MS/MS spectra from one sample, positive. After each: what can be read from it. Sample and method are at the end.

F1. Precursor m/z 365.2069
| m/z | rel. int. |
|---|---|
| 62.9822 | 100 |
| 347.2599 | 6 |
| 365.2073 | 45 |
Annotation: Not annotated. RT 6.7 min.

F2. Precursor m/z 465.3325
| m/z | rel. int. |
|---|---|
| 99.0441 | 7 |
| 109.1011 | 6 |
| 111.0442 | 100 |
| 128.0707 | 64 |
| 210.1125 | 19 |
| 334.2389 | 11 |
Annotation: Best ion formula, uncertain: C26H45N2O5+. Confidence 0.72. RT 6.8 min.
Peak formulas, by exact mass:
- m/z 99.0441 C5H7O2+
- m/z 109.1011 C8H13+
- m/z 111.0442 C6H7O2+
- m/z 128.0707 C6H10NO2+
- m/z 210.1125 C11H16NO3+
- m/z 334.2389 C20H32NO3+ loss of C6H13NO2

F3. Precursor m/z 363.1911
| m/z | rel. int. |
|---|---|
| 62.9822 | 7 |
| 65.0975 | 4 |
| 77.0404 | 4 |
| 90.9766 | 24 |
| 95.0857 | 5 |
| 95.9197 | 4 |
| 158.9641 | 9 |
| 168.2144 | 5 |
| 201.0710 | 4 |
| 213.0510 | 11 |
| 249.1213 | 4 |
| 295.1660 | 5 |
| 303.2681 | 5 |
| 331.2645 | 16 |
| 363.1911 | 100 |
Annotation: No confident match or formula. RT 7.0 min.

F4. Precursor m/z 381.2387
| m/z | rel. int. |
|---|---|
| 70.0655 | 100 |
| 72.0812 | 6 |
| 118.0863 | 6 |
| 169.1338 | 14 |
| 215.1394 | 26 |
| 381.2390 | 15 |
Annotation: Precursor ion composition C20H33N2O5+; no structure assigned. RT 7.0 min.
Peak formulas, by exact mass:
- m/z 70.0655 C4H8N+
- m/z 72.0812 C4H10N+
- m/z 118.0863 C5H12NO2+
- m/z 169.1338 C9H17N2O+
- m/z 215.1394 C10H19N2O3+ loss of C10H14O2
- m/z 381.2390 C20H33N2O5+ (precursor)

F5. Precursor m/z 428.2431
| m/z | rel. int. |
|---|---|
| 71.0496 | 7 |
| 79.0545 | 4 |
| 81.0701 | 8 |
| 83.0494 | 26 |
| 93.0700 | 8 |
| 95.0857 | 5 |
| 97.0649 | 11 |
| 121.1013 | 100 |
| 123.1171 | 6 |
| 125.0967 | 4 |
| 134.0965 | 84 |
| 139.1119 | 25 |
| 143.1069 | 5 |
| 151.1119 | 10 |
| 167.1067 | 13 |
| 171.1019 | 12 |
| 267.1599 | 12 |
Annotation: Best ion formula, uncertain: C25H34NO5+. Confidence 0.55. RT 7.1 min.
Peak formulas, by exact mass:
- m/z 71.0496 C4H7O+
- m/z 79.0545 C6H7+
- m/z 81.0701 C6H9+
- m/z 83.0494 C5H7O+
- m/z 93.0700 C7H9+
- m/z 95.0857 C7H11+
- m/z 97.0649 C6H9O+
- m/z 121.1013 C9H13+
- m/z 123.1171 C9H15+
- m/z 125.0967 C8H13O+
- m/z 134.0965 C9H12N+
- m/z 139.1119 C9H15O+
- m/z 143.1069 C8H15O2+
- m/z 151.1119 C10H15O+
- m/z 167.1067 C10H15O2+
- m/z 171.1019 C9H15O3+
- m/z 267.1599 C15H23O4+ loss of C10H11NO

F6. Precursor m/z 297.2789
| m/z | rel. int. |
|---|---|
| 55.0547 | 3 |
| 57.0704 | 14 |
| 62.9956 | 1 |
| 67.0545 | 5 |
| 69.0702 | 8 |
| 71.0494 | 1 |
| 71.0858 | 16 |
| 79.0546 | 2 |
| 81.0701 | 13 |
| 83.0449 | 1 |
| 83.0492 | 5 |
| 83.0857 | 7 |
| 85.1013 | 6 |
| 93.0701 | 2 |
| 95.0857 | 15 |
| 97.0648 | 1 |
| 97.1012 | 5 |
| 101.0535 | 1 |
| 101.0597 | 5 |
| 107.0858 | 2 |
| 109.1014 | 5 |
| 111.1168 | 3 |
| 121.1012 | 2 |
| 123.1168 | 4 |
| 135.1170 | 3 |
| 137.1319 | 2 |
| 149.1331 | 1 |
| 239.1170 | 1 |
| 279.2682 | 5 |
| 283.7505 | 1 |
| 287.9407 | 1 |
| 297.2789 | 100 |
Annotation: The ion is C19H37O2+. Confidence 1.00. RT 7.3 min.
Peak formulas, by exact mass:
- m/z 55.0547 C4H7+
- m/z 57.0704 C4H9+
- m/z 67.0545 C5H7+
- m/z 69.0702 C5H9+
- m/z 71.0494 C4H7O+
- m/z 71.0858 C5H11+
- m/z 79.0546 C6H7+
- m/z 81.0701 C6H9+
- m/z 83.0492 C5H7O+
- m/z 83.0857 C6H11+
- m/z 85.1013 C6H13+
- m/z 93.0701 C7H9+
- m/z 95.0857 C7H11+
- m/z 97.0648 C6H9O+
- m/z 97.1012 C7H13+
- m/z 101.0597 C5H9O2+ loss of C14H28
- m/z 107.0858 C8H11+ loss of C11H26O2
- m/z 109.1014 C8H13+ loss of C11H24O2
- m/z 111.1168 C8H15+ loss of C11H22O2
- m/z 121.1012 C9H13+ loss of C10H24O2
- m/z 123.1168 C9H15+ loss of C10H22O2
- m/z 135.1170 C10H15+ loss of C9H22O2
- m/z 137.1319 C10H17+ loss of C9H20O2
- m/z 149.1331 C11H17+ loss of C8H20O2
- m/z 279.2682 C19H35O+ loss of H2O
- m/z 297.2789 C19H37O2+ (precursor)

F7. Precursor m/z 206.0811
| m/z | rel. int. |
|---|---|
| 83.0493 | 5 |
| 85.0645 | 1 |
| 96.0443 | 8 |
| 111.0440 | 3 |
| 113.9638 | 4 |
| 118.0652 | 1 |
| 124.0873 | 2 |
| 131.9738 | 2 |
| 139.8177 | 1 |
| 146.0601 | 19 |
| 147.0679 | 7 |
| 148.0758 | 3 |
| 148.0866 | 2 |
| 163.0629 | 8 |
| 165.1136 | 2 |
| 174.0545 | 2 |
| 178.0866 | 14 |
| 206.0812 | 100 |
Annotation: The ion is C11H12NO3+. Confidence 0.94. RT 7.9 min.
Peak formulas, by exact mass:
- m/z 83.0493 C5H7O+ loss of C6H5NO2
- m/z 85.0645 C5H9O+ loss of C6H3NO2
- m/z 96.0443 C5H6NO+ loss of C6H6O2
- m/z 111.0440 C6H7O2+ loss of C5H5NO
- m/z 118.0652 C8H8N+ loss of C3H4O3
- m/z 146.0601 C9H8NO+ loss of C2H4O2
- m/z 147.0679 C9H9NO+•
- m/z 148.0758 C9H10NO+ loss of C2H2O2
- m/z 163.0629 C9H9NO2+•
- m/z 174.0545 C10H8NO2+ loss of CH4O
- m/z 178.0866 C10H12NO2+ loss of CO
- m/z 206.0812 C11H12NO3+ (precursor)

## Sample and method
Source given for the study: environmental samples
Acquired on: Q Exactive
Study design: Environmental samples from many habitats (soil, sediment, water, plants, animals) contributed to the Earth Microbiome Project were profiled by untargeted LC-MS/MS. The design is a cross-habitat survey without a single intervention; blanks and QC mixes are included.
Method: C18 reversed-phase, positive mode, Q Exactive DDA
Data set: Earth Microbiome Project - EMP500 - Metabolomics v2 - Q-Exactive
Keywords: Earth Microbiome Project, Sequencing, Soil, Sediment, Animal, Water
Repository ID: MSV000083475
